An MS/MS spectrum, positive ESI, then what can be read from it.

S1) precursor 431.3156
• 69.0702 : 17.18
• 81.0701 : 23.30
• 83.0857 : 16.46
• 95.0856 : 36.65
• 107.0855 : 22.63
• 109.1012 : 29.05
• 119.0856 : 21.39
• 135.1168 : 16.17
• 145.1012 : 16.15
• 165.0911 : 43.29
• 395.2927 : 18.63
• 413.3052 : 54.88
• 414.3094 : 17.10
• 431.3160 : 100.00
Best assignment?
The ion is C27H43O4+. (p = 1.00). Observed at 301 s.
Annotated peaks: 69.0702: C5H9+ | 81.0701: C6H9+ | 83.0857: C6H11+ | 95.0856: C7H11+ | 107.0855: C8H11+ | 109.1012: C8H13+ | 119.0856: C9H11+ | 135.1168: C10H15+ | 145.1012: C11H13+ | 165.0911: C10H13O2+ | 395.2927: C27H39O2+ (loss of 2 H2O) | 413.3052: C27H41O3+ (loss of H2O) | 431.3160: precursor

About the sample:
Sample origin: Rattus norvegicus
Acquired on: Q Exactive
Material: feces
Data set: ONR RatStudy
Keywords: Sleep Deprivation
